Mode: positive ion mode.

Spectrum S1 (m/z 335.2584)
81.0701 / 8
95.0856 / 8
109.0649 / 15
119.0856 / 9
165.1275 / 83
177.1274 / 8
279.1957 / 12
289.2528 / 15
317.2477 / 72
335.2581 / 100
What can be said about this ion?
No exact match. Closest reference: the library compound, CC1=C(CCC(C)CC(=O)O)C2(C)CCCC(C)(C)C2C(=O)C1 ([M+H]+ 321.2424), shifted by +14.0157 (+CH2). So [M+H]+ of C21H34O3. Treat the relationship as a lead only. RT 10.5 min.
Annotated peaks: 81.0701 = C6H9+ | 95.0856 = C7H11+ | 109.0649 = C7H9O+ | 119.0856 = C9H11+ | 165.1275 = C11H17O+ loss of C10H18O2 | 177.1274 = C12H17O+ loss of C9H18O2 | 289.2528 = C20H33O+ loss of CH2O2 | 317.2477 = C21H33O2+ loss of H2O | 335.2581 = C21H35O3+ precursor

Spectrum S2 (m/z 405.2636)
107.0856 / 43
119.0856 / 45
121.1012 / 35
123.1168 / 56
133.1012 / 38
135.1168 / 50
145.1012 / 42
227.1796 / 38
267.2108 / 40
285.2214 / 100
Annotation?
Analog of 5-[5-(acetyloxymethyl)-1,2,4a-trimethyl-7-oxo-3,4,8,8a-tetrahydro-2H-naphthalen-1-yl]-3-methylpentanoic acid (CC(=O)OCC1=CC(=O)CC2C1(C)CCC(C)C2(C)CCC(C)CC(=O)O); mass difference +26.0157, +C2H2. Likely C24H36O5, observed as [M+H]+. Probably C2H2 more (two carbons and a double bond); the site is not known. The formula is firmer than the structure. RT 10.5 min.
Annotated peaks: 107.0856 = C8H11+ | 119.0856 = C9H11+ | 121.1012 = C9H13+ | 123.1168 = C9H15+ | 133.1012 = C10H13+ | 135.1168 = C10H15+ | 145.1012 = C11H13+ | 267.2108 = C20H27+ loss of C4H10O5 | 285.2214 = C20H29O+ loss of C4H8O4

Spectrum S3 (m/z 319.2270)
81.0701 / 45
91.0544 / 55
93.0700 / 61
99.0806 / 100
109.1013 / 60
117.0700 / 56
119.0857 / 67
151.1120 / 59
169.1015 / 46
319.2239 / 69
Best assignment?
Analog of 4-Androsten-11beta-ol-3,17-dione (CC12CC(O)C3C(CCC4=CC(=O)CCC43C)C1CCC2=O); mass difference +16.0313, +CH4. That gives C20H30O3 ([M+H]+). The scaffold is a hypothesis. RT 10.4 min.
Annotated peaks: 81.0701 = C6H9+ | 91.0544 = C7H7+ | 93.0700 = C7H9+ | 99.0806 = C6H11O+ | 109.1013 = C8H13+ | 117.0700 = C9H9+ | 119.0857 = C9H11+ | 151.1120 = C10H15O+ loss of C10H16O2 | 169.1015 = C13H13+ loss of C7H18O3 | 319.2239 = C20H31O3+ precursor

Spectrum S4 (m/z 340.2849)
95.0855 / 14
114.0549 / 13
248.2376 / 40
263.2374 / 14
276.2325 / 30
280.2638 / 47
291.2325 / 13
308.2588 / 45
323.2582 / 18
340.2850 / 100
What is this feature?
Ion formula C20H38NO3+; adduct and structure open. (p = 0.99). RT 10.5 min.
Annotated peaks: 95.0855 = C7H11+ | 114.0549 = C5H8NO2+ | 248.2376 = C17H30N+ loss of C3H8O3 | 263.2374 = C18H31O+ loss of C2H7NO2 | 276.2325 = C18H30NO+ loss of C2H8O2 | 280.2638 = C18H34NO+ loss of C2H4O2 | 291.2325 = C19H31O2+ loss of CH7NO | 308.2588 = C19H34NO2+ loss of CH4O | 323.2582 = C20H35O3+ loss of NH3 | 340.2850 = C20H38NO3+ precursor

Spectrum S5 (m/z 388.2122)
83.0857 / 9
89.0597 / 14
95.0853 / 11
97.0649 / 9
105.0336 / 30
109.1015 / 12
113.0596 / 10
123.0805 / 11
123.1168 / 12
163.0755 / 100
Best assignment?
Ion formula C22H30NO5+; adduct and structure open. (p = 0.98). RT 10.4 min.
Annotated peaks: 83.0857 = C6H11+ | 95.0853 = C7H11+ | 97.0649 = C6H9O+ | 105.0336 = C7H5O+ | 109.1015 = C8H13+ | 113.0596 = C6H9O2+ | 123.0805 = C8H11O+ | 123.1168 = C9H15+ | 163.0755 = C10H11O2+

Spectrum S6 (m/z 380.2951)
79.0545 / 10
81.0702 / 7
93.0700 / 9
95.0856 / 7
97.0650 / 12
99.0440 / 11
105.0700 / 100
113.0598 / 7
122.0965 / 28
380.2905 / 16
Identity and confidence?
Level 3: C26H37NO | [M+H]+ | FA 18:4 amide of phenethylamine or isomer. Double-bond position and branching are not determined. Class: N-acyl amide. RT 11.1 min.
Annotated peaks: 79.0545 = C6H7+ | 81.0702 = C6H9+ | 93.0700 = C7H9+ | 95.0856 = C7H11+ | 97.0650 = C6H9O+ | 105.0700 = C8H9+ | 122.0965 = C8H12N+

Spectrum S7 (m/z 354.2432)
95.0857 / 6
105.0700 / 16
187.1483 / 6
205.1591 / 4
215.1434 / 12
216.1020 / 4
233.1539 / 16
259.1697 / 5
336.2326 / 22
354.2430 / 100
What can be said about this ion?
Best ion formula, uncertain: C23H32NO2+. (p = 0.79). RT 10.4 min.
Annotated peaks: 95.0857 = C7H11+ | 105.0700 = C8H9+ | 187.1483 = C14H19+ loss of C9H13NO2 | 205.1591 = C14H21O+ loss of C9H11NO | 215.1434 = C15H19O+ loss of C8H13NO | 216.1020 = C13H14NO2+ loss of C10H18 | 233.1539 = C15H21O2+ loss of C8H11N | 259.1697 = C17H23O2+ loss of C6H9N | 336.2326 = C23H30NO+ loss of H2O | 354.2430 = C23H32NO2+ precursor

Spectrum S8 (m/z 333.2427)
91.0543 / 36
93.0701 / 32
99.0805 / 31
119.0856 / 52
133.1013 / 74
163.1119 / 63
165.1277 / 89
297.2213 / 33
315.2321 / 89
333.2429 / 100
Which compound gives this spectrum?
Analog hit: pregnenolone | CC(=O)C1CCC2C3CC=C4CC(O)CCC4(C)C3CCC12C | [M+H]+ | delta +15.9949 | +O. That gives C21H32O3 ([M+H]+). The scaffold is a hypothesis. RT 10.4 min.
Annotated peaks: 91.0543 = C7H7+ | 93.0701 = C7H9+ | 119.0856 = C9H11+ | 133.1013 = C10H13+ | 163.1119 = C11H15O+ loss of C10H18O2 | 165.1277 = C11H17O+ loss of C10H16O2 | 297.2213 = C21H29O+ loss of 2 H2O | 315.2321 = C21H31O2+ loss of H2O | 333.2429 = C21H33O3+ precursor

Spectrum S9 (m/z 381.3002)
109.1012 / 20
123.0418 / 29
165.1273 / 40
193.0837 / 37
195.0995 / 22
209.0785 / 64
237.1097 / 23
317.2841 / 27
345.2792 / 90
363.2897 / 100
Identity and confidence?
Ion formula C23H41O4+; adduct and structure open. (p = 0.96). RT 10.8 min.
Annotated peaks: 109.1012 = C8H13+ | 165.1273 = C11H17O+ | 317.2841 = C22H37O+ loss of CH2O2 + H2O | 345.2792 = C23H37O2+ loss of 2 H2O | 363.2897 = C23H39O3+ loss of H2O

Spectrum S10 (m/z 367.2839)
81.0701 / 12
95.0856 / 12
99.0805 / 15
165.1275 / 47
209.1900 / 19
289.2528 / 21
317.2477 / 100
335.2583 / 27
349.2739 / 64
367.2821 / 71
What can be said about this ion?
Not annotated. RT 11.0 min.

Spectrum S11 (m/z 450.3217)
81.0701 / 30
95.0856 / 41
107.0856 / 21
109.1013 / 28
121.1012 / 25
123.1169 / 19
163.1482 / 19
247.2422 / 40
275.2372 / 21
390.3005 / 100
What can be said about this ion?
Ion formula C26H44NO5+; adduct and structure open. (p = 0.99). RT 11.1 min.
Annotated peaks: 81.0701 = C6H9+ | 95.0856 = C7H11+ | 107.0856 = C8H11+ | 109.1013 = C8H13+ | 121.1012 = C9H13+ | 123.1169 = C9H15+ | 163.1482 = C12H19+ | 247.2422 = C18H31+ | 275.2372 = C19H31O+ loss of C7H13NO4 | 390.3005 = C24H40NO3+ loss of C2H4O2

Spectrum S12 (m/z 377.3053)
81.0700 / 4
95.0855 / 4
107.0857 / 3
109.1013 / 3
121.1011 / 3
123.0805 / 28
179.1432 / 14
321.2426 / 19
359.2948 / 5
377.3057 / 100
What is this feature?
Ion formula C24H41O3+; adduct and structure open. (p = 0.99). RT 11.0 min.
Annotated peaks: 81.0700 = C6H9+ | 95.0855 = C7H11+ | 107.0857 = C8H11+ | 109.1013 = C8H13+ | 121.1011 = C9H13+ | 123.0805 = C8H11O+ | 179.1432 = C12H19O+ loss of C12H22O2 | 321.2426 = C20H33O3+ loss of C4H8 | 359.2948 = C24H39O2+ loss of H2O | 377.3057 = C24H41O3+ precursor

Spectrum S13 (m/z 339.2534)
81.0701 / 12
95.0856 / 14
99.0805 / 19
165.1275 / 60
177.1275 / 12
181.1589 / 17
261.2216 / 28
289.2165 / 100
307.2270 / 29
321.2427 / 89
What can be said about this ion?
Ion formula C20H35O4+; adduct and structure open. (p = 1.00). RT 10.7 min.
Annotated peaks: 81.0701 = C6H9+ | 95.0856 = C7H11+ | 99.0805 = C6H11O+ | 165.1275 = C11H17O+ loss of C9H18O3 | 177.1275 = C12H17O+ loss of C8H18O3 | 181.1589 = C12H21O+ loss of C8H14O3 | 261.2216 = C18H29O+ loss of C2H6O3 | 289.2165 = C19H29O2+ loss of CH6O2 | 307.2270 = C19H31O3+ loss of CH4O | 321.2427 = C20H33O3+ loss of H2O

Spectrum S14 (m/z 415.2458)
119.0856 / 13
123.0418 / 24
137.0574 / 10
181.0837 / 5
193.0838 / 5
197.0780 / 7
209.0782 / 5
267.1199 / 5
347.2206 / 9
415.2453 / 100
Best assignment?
Likely formula C23H36O5 ([M+Na]+, ion C23H36NaO5+). (p = 0.91). RT 10.4 min.
Annotated peaks: 119.0856 = C9H11+ | 123.0418 = C5H8NaO2+ | 137.0574 = C6H10NaO2+ | 181.0837 = C8H14NaO3+ | 193.0838 = C9H14NaO3+ | 197.0780 = C8H14NaO4+ | 209.0782 = C9H14NaO4+ | 267.1199 = C12H20NaO5+ loss of C11H16 | 347.2206 = C19H32NaO4+ loss of C4H4O | 415.2453 = C23H36NaO5+ precursor

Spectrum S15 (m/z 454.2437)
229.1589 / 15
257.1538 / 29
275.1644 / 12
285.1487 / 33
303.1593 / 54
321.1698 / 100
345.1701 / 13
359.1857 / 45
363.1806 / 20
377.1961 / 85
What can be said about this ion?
Likely formula C23H32O8 ([M+NH4]+, ion C23H36NO8+). Likely class: Carboxylic acids and derivatives. (p = 1.00). RT 10.5 min.
Annotated peaks: 229.1589 = C16H21O+ | 257.1538 = C17H21O2+ loss of C6H15NO6 | 275.1644 = C17H23O3+ loss of C6H13NO5 | 303.1593 = C18H23O4+ loss of C5H13NO4 | 321.1698 = C18H25O5+ loss of C5H11NO3 | 345.1701 = C20H25O5+ loss of C3H11NO3 | 359.1857 = C21H27O5+ loss of C2H9NO3 | 363.1806 = C20H27O6+ loss of C3H9NO2 | 377.1961 = C21H29O6+ loss of C2H7NO2

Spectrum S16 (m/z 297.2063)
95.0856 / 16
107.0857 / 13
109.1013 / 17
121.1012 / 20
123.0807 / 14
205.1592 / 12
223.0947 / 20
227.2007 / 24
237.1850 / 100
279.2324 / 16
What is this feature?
Ion formula C17H29O4+; adduct and structure open. (p = 0.98). RT 11.1 min.
Annotated peaks: 95.0856 = C7H11+ | 107.0857 = C8H11+ loss of C9H18O4 | 109.1013 = C8H13+ loss of C9H16O4 | 121.1012 = C9H13+ loss of C8H16O4 | 123.0807 = C8H11O+ loss of C9H18O3 | 205.1592 = C14H21O+ loss of C3H8O3 | 227.2007 = C14H27O2+ loss of C3H2O2 | 237.1850 = C15H25O2+ loss of C2H4O2

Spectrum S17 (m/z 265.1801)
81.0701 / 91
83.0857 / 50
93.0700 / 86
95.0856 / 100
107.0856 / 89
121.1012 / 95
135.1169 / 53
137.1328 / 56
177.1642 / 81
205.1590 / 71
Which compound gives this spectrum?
Ion formula C16H25O3+; adduct and structure open. (p = 0.99). RT 11.1 min.
Annotated peaks: 81.0701 = C6H9+ loss of C10H16O3 | 83.0857 = C6H11+ loss of C10H14O3 | 93.0700 = C7H9+ loss of C9H16O3 | 95.0856 = C7H11+ loss of C9H14O3 | 107.0856 = C8H11+ loss of C8H14O3 | 121.1012 = C9H13+ loss of C7H12O3 | 135.1169 = C10H15+ loss of C6H10O3 | 137.1328 = C10H17+ loss of C6H8O3 | 177.1642 = C13H21+ loss of C3H4O3 | 205.1590 = C14H21O+ loss of C2H4O2

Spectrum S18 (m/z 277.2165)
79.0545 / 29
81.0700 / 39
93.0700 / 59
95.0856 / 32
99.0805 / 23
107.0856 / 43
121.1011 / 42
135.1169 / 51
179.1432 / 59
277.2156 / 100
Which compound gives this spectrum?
Ion formula C18H29O2+; adduct and structure open. (p = 1.00). RT 10.4 min.
Annotated peaks: 79.0545 = C6H7+ loss of C12H22O2 | 81.0700 = C6H9+ loss of C12H20O2 | 93.0700 = C7H9+ loss of C11H20O2 | 95.0856 = C7H11+ loss of C11H18O2 | 99.0805 = C6H11O+ loss of C12H18O | 107.0856 = C8H11+ loss of C10H18O2 | 121.1011 = C9H13+ loss of C9H16O2 | 135.1169 = C10H15+ loss of C8H14O2 | 179.1432 = C12H19O+ loss of C6H10O | 277.2156 = C18H29O2+ precursor

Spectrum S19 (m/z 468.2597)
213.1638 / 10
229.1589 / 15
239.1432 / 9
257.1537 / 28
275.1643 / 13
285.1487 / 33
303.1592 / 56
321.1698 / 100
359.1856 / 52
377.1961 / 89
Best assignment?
Likely formula C24H34O8 ([M+NH4]+, ion C24H38NO8+). Likely class: Carboxylic acids and derivatives. (p = 0.99). RT 10.6 min.
Annotated peaks: 213.1638 = C16H21+ | 229.1589 = C16H21O+ | 239.1432 = C17H19O+ | 257.1537 = C17H21O2+ | 275.1643 = C17H23O3+ loss of C7H15NO5 | 303.1592 = C18H23O4+ loss of C6H15NO4 | 321.1698 = C18H25O5+ loss of C6H13NO3 | 359.1856 = C21H27O5+ loss of C3H11NO3 | 377.1961 = C21H29O6+ loss of C3H9NO2

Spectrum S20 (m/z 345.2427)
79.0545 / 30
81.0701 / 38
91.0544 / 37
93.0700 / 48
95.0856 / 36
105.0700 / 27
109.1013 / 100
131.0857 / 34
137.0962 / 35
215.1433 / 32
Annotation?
Ion formula C22H33O3+; adduct and structure open. (p = 1.00). RT 10.6 min.
Annotated peaks: 79.0545 = C6H7+ | 81.0701 = C6H9+ | 91.0544 = C7H7+ | 93.0700 = C7H9+ | 95.0856 = C7H11+ | 105.0700 = C8H9+ | 109.1013 = C8H13+ | 131.0857 = C10H11+ | 137.0962 = C9H13O+ | 215.1433 = C15H19O+ loss of C7H14O2

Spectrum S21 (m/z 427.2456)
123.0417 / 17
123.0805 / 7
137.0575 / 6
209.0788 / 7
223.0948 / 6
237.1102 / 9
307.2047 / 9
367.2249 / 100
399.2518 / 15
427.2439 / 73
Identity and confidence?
Likely formula C24H36O5 ([M+Na]+, ion C24H36NaO5+). (p = 0.99). RT 10.6 min.
Annotated peaks: 123.0417 = C5H8NaO2+ | 123.0805 = C8H11O+ | 137.0575 = C6H10NaO2+ | 209.0788 = C9H14NaO4+ | 223.0948 = C10H16NaO4+ | 237.1102 = C11H18NaO4+ loss of C13H18O | 367.2249 = C22H32NaO3+ loss of C2H4O2 | 399.2518 = C23H36NaO4+ loss of CO | 427.2439 = C24H36NaO5+ precursor

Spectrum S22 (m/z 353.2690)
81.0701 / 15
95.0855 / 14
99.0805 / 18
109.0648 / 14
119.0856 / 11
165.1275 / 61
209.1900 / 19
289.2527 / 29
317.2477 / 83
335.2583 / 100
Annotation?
Level 3: related to FA 18:2;O, with +C3H4O (+56.0262 Da). Likely C21H36O4, observed as [M+H]+. The link is tentative. RT 10.5 min.
Annotated peaks: 81.0701 = C6H9+ | 95.0855 = C7H11+ | 99.0805 = C6H11O+ | 119.0856 = C9H11+ | 165.1275 = C11H17O+ loss of C10H20O3 | 289.2527 = C20H33O+ loss of CH2O2 + H2O | 317.2477 = C21H33O2+ loss of 2 H2O | 335.2583 = C21H35O3+ loss of H2O

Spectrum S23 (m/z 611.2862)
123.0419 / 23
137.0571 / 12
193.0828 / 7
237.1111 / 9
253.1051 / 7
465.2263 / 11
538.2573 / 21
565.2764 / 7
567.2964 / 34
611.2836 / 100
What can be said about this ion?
Not annotated. RT 10.5 min.

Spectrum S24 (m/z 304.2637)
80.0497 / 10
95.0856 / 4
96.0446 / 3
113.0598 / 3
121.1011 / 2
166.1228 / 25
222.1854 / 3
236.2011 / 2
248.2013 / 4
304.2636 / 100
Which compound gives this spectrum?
Ion formula C20H34NO+; adduct and structure open. (p = 0.99). RT 11.0 min.
Annotated peaks: 80.0497 = C5H6N+ | 95.0856 = C7H11+ | 96.0446 = C5H6NO+ | 121.1011 = C9H13+ loss of C11H21NO | 166.1228 = C10H16NO+ loss of C10H18 | 222.1854 = C14H24NO+ loss of C6H10 | 236.2011 = C15H26NO+ loss of C5H8 | 248.2013 = C16H26NO+ loss of C4H8 | 304.2636 = C20H34NO+ precursor

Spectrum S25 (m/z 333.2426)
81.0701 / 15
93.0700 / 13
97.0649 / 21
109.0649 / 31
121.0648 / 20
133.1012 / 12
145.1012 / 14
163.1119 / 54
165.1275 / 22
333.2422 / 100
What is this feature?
Likely formula C21H32O3 ([M+H]+, ion C21H33O3+). (p = 0.71). RT 10.9 min.
Annotated peaks: 81.0701 = C6H9+ | 93.0700 = C7H9+ | 97.0649 = C6H9O+ | 109.0649 = C7H9O+ | 121.0648 = C8H9O+ | 133.1012 = C10H13+ | 145.1012 = C11H13+ loss of C10H20O3 | 163.1119 = C11H15O+ loss of C10H18O2 | 165.1275 = C11H17O+ loss of C10H16O2 | 333.2422 = C21H33O3+ precursor

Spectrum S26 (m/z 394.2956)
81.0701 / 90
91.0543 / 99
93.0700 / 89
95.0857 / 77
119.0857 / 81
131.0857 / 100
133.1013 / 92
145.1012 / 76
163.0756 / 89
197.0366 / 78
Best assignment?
Ion formula C23H40NO4+; adduct and structure open. (p = 1.00). RT 10.7 min.
Annotated peaks: 81.0701 = C6H9+ | 91.0543 = C7H7+ | 93.0700 = C7H9+ | 95.0857 = C7H11+ | 119.0857 = C9H11+ | 131.0857 = C10H11+ | 133.1013 = C10H13+ | 145.1012 = C11H13+ | 163.0756 = C10H11O2+

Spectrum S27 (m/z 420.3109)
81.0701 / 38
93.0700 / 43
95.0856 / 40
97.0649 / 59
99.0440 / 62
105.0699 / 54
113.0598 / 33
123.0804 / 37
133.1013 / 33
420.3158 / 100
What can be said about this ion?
No confident match or formula. RT 10.8 min.

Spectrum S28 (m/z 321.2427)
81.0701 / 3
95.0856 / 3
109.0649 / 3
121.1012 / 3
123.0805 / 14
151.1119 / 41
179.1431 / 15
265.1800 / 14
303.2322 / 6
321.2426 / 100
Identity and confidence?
Ion formula C20H33O3+; adduct and structure open. (p = 1.00). RT 10.9 min.
Annotated peaks: 81.0701 = C6H9+ | 95.0856 = C7H11+ | 109.0649 = C7H9O+ | 121.1012 = C9H13+ | 123.0805 = C8H11O+ loss of C12H22O2 | 151.1119 = C10H15O+ loss of C10H18O2 | 179.1431 = C12H19O+ loss of C8H14O2 | 265.1800 = C16H25O3+ loss of C4H8 | 303.2322 = C20H31O2+ loss of H2O | 321.2426 = C20H33O3+ precursor

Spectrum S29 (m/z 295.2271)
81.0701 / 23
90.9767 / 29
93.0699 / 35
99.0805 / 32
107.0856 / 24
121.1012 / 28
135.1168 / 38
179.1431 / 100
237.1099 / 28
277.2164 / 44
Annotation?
Likely formula C18H30O3 ([M+H]+, ion C18H31O3+). (p = 0.91). RT 10.4 min.
Annotated peaks: 81.0701 = C6H9+ | 93.0699 = C7H9+ | 99.0805 = C6H11O+ loss of C12H20O2 | 107.0856 = C8H11+ loss of C10H20O3 | 121.1012 = C9H13+ loss of C9H18O3 | 135.1168 = C10H15+ loss of C8H16O3 | 179.1431 = C12H19O+ loss of C6H12O2 | 277.2164 = C18H29O2+ loss of H2O

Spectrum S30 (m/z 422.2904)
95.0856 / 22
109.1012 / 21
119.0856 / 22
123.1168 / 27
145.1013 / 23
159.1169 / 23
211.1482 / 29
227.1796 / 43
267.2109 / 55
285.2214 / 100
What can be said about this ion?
Likely formula C24H36O5 ([M+NH4]+, ion C24H40NO5+). (p = 0.99). RT 10.6 min.
Annotated peaks: 95.0856 = C7H11+ | 109.1012 = C8H13+ | 119.0856 = C9H11+ | 123.1168 = C9H15+ | 145.1013 = C11H13+ | 159.1169 = C12H15+ | 211.1482 = C16H19+ | 227.1796 = C17H23+ loss of C7H17NO5 | 285.2214 = C20H29O+ loss of C4H11NO4

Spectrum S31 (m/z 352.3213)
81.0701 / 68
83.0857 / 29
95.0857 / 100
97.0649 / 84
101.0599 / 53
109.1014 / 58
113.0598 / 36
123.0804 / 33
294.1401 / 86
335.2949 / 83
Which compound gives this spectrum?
Ion formula C22H42NO2+; adduct and structure open. (p = 0.98). RT 11.0 min.
Annotated peaks: 81.0701 = C6H9+ | 83.0857 = C6H11+ | 95.0857 = C7H11+ | 97.0649 = C6H9O+ | 101.0599 = C5H9O2+ | 109.1014 = C8H13+ | 113.0598 = C6H9O2+ | 123.0804 = C8H11O+ | 335.2949 = C22H39O2+ loss of NH3

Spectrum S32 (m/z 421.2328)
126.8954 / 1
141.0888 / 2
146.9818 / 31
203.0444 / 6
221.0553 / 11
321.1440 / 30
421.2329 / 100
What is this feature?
Likely formula C18H39O7P ([M+Na]+, ion C18H39NaO7P+). Likely class: Organic phosphoric acids and derivatives. (p = 1.00). RT 10.4 min.
Possible structures for C18H39O7P [M+Na]+ (probability): Tri(butoxyethyl)phosphate, CCCCOCCOP(=O)(OCCOCCCC)OCCOCCCC: 0.17 | other: 0.83
Annotated peaks: 141.0888 = C6H14NaO2+ | 146.9818 = C2H5NaO4P+ | 203.0444 = C6H13NaO4P+ | 221.0553 = C6H15NaO5P+ | 321.1440 = C12H27NaO6P+ loss of C6H12O | 421.2329 = C18H39NaO7P+ precursor

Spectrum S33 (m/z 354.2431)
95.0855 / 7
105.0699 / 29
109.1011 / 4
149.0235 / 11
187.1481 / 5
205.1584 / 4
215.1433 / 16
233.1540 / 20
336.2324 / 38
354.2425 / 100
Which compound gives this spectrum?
Ion formula C23H32NO2+; adduct and structure open. (p = 0.98). RT 11.0 min.
Annotated peaks: 95.0855 = C7H11+ | 105.0699 = C8H9+ | 109.1011 = C8H13+ | 187.1481 = C14H19+ loss of C9H13NO2 | 205.1584 = C14H21O+ loss of C9H11NO | 215.1433 = C15H19O+ loss of C8H13NO | 233.1540 = C15H21O2+ loss of C8H11N | 336.2324 = C23H30NO+ loss of H2O | 354.2425 = C23H32NO2+ precursor

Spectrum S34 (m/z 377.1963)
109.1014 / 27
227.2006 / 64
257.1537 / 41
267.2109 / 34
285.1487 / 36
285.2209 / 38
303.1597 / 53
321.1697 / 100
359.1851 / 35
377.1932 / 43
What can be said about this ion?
Ion formula C21H29O6+; adduct and structure open. (p = 0.99). RT 10.6 min.
Annotated peaks: 109.1014 = C8H13+ | 257.1537 = C17H21O2+ loss of C4H8O4 | 285.1487 = C18H21O3+ loss of C3H8O3 | 303.1597 = C18H23O4+ loss of C3H6O2 | 321.1697 = C18H25O5+ loss of C3H4O | 359.1851 = C21H27O5+ loss of H2O | 377.1932 = C21H29O6+ precursor

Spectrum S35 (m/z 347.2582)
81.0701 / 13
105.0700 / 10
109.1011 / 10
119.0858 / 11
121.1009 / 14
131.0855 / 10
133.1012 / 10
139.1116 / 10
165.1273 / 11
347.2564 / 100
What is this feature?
Ion formula C22H35O3+; adduct and structure open. (p = 0.99). RT 10.8 min.
Annotated peaks: 81.0701 = C6H9+ | 105.0700 = C8H9+ | 109.1011 = C8H13+ | 119.0858 = C9H11+ | 121.1009 = C9H13+ | 131.0855 = C10H11+ | 133.1012 = C10H13+ | 139.1116 = C9H15O+ | 165.1273 = C11H17O+ loss of C11H18O2 | 347.2564 = C22H35O3+ precursor

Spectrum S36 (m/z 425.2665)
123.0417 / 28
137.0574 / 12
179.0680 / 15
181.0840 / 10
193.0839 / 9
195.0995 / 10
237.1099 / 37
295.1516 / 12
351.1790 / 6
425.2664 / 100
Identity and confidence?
Ion formula C25H38NaO4+; adduct and structure open. Another ion of the same compound would help confirm this. (p = 0.96). RT 10.8 min.
Annotated peaks: 123.0417 = C5H8NaO2+ | 137.0574 = C6H10NaO2+ | 179.0680 = C8H12NaO3+ | 181.0840 = C8H14NaO3+ | 193.0839 = C9H14NaO3+ | 195.0995 = C9H16NaO3+ | 237.1099 = C11H18NaO4+ loss of C14H20 | 425.2664 = C25H38NaO4+ precursor

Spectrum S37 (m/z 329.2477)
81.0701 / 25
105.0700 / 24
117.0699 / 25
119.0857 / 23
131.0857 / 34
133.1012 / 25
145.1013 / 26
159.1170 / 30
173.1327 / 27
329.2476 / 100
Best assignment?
Ion formula C22H33O2+; adduct and structure open. (p = 1.00). RT 10.5 min.
Annotated peaks: 81.0701 = C6H9+ | 105.0700 = C8H9+ | 117.0699 = C9H9+ | 119.0857 = C9H11+ | 131.0857 = C10H11+ loss of C12H22O2 | 133.1012 = C10H13+ loss of C12H20O2 | 145.1013 = C11H13+ loss of C11H20O2 | 159.1170 = C12H15+ loss of C10H18O2 | 173.1327 = C13H17+ loss of C9H16O2 | 329.2476 = C22H33O2+ precursor

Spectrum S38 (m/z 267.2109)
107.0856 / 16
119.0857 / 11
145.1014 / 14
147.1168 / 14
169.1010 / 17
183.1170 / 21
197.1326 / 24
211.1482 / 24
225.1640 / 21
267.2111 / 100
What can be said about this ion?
Ion formula C20H27+; adduct and structure open. (p = 1.00). RT 10.5 min.
Annotated peaks: 107.0856 = C8H11+ loss of C12H16 | 119.0857 = C9H11+ loss of C11H16 | 145.1014 = C11H13+ loss of C9H14 | 147.1168 = C11H15+ loss of C9H12 | 169.1010 = C13H13+ loss of C7H14 | 183.1170 = C14H15+ loss of C6H12 | 197.1326 = C15H17+ loss of C5H10 | 211.1482 = C16H19+ loss of C4H8 | 225.1640 = C17H21+ loss of C3H6 | 267.2111 = C20H27+ precursor

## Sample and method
Species named by the depositors: Coral
Instrument: Q Exactive
Dataset: Coral Organelles
